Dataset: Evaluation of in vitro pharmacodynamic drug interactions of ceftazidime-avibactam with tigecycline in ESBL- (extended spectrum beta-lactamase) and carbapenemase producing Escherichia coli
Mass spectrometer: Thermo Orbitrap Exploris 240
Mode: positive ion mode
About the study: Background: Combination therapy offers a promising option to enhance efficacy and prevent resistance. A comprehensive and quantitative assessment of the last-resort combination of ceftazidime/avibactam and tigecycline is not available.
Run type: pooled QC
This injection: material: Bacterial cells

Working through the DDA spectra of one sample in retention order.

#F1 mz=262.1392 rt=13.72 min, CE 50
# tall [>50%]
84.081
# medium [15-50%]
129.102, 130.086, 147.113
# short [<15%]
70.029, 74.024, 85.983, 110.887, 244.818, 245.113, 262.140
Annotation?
Composition C10H20N3O5+; not identified further. May be an in-source fragment. (p = 1.00).
Peak formulas, by exact mass: 70.029 = C3H4NO+; 74.024 = C2H4NO2+; 84.081 = C5H10N+; 129.102 = C6H13N2O+; 130.086 = C6H12NO2+; 147.113 = C6H15N2O2+; 245.113 = C10H17N2O5+ (NH3 lost); 262.140 = C10H20N3O5+ (precursor)

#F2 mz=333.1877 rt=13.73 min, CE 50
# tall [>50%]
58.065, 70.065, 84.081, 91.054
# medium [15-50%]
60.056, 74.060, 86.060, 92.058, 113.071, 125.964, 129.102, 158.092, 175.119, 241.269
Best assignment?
Ion C12H25N6O5+, likely [M+H]+ of C12H24N6O5; structure open. (p = 0.86).
Peak formulas, by exact mass: 58.065 = C3H8N+; 70.065 = C4H8N+; 74.060 = C3H8NO+; 84.081 = C5H10N+; 86.060 = C4H8NO+; 91.054 = C7H7+; 113.071 = C5H9N2O+; 129.102 = C6H13N2O+; 158.092 = C6H12N3O2+; 175.119 = C6H15N4O2+

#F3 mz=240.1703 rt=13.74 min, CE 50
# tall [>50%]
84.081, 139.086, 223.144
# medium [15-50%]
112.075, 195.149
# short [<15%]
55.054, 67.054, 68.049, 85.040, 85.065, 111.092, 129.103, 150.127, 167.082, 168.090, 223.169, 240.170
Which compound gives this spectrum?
Composition C12H22N3O2+; not identified further. (p = 0.94).
Peak formulas, by exact mass: 55.054 = C4H7+; 67.054 = C5H7+; 68.049 = C4H6N+; 84.081 = C5H10N+; 85.040 = C3H5N2O+; 85.065 = C5H9O+; 111.092 = C6H11N2+; 112.075 = C6H10NO+; 129.103 = C6H13N2O+; 139.086 = C7H11N2O+; 150.127 = C10H16N+ (C2H6N2O2 lost); 167.082 = C8H11N2O2+ (C4H11N lost); 195.149 = C11H19N2O+ (CH3NO lost); 223.144 = C12H19N2O2+ (NH3 lost); 240.170 = C12H22N3O2+ (precursor)

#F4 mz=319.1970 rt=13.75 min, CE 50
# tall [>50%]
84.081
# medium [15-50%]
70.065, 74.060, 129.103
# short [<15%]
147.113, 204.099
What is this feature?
Ion C13H27N4O5+, likely [M+H]+ of C13H26N4O5; structure open. (p = 0.98).
Peak formulas, by exact mass: 70.065 = C4H8N+; 74.060 = C3H8NO+; 84.081 = C5H10N+; 129.103 = C6H13N2O+; 147.113 = C6H15N2O2+

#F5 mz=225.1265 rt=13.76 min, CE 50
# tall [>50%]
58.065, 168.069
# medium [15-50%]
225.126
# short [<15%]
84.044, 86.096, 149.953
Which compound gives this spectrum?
Composition C8H21N2O3S+; not identified further. Likely class: Organic sulfonic acids and derivatives. (p = 1.00).
Peak formulas, by exact mass: 58.065 = C3H8N+; 84.044 = C4H6NO+; 86.096 = C5H12N+; 168.069 = C5H14NO3S+ (C3H7N lost); 225.126 = C8H21N2O3S+ (precursor)
Structure candidates for C8H21N2O3S [M]+, most likely first: 0.30 3-aminopropyl-dimethyl-(3-sulfopropyl)azanium, C[N+](C)(CCCN)CCCS(=O)(=O)O; 0.70 other

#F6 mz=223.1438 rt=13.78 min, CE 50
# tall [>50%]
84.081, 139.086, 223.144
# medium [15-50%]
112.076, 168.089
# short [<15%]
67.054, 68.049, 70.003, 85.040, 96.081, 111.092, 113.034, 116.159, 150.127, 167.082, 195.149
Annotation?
Composition C12H19N2O2+; not identified further. (p = 0.97).
Peak formulas, by exact mass: 67.054 = C5H7+; 68.049 = C4H6N+; 84.081 = C5H10N+; 85.040 = C3H5N2O+; 111.092 = C6H11N2+; 112.076 = C6H10NO+; 139.086 = C7H11N2O+ (C5H8O lost); 167.082 = C8H11N2O2+ (C4H8 lost); 168.089 = C8H12N2O2+•; 195.149 = C11H19N2O+ (CO lost); 223.144 = C12H19N2O2+ (precursor)

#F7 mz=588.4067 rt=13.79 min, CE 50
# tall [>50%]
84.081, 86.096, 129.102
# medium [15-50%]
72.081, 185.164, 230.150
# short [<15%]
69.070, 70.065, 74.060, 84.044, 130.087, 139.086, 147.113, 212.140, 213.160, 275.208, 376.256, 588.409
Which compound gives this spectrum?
Ion C27H54N7O7+, likely [M+H]+ of C27H53N7O7; structure open. Likely class: Polypeptides. (p = 1.00).
Peak formulas, by exact mass: 69.070 = C5H9+; 72.081 = C4H10N+; 74.060 = C3H8NO+; 84.044 = C4H6NO+; 84.081 = C5H10N+; 86.096 = C5H12N+; 129.102 = C6H13N2O+; 130.087 = C6H12NO2+; 147.113 = C6H15N2O2+; 185.164 = C10H21N2O+; 212.140 = C10H18N3O2+; 213.160 = C11H21N2O2+; 230.150 = C10H20N3O3+; 275.208 = C12H27N4O3+; 588.409 = C27H54N7O7+ (precursor)
Structure candidates for C27H53N7O7 [M+H]+, most likely first: 0.15 CCC(C)C(NC(=O)C(N)C(C)C)C(=O)NC(C(=O)NC(CCCCN)C(=O)NC(CCCCN)C(=O)O)C(C)O (in silico); 0.85 other

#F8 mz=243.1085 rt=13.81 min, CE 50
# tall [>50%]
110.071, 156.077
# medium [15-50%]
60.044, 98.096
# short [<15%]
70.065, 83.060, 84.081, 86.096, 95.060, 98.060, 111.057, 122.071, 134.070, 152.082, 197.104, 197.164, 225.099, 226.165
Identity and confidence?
Formula C9H14N4O4, ion [M+H]+. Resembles Ser-His (NC(CO)C(=O)NC(Cc1cnc[nH]1)C(=O)O) but not peak for peak; possibly an isomer. Class: Organic acids and derivatives / Carboxylic acids and derivatives.
Peak formulas, by exact mass: 60.044 = C2H6NO+; 83.060 = C4H7N2+; 95.060 = C5H7N2+; 110.071 = C5H8N3+; 122.071 = C6H8N3+; 152.082 = C7H10N3O+ (C2H5NO3 lost); 156.077 = C6H10N3O2+ (C3H5NO2 lost); 197.104 = C8H13N4O2+ (CH2O2 lost)
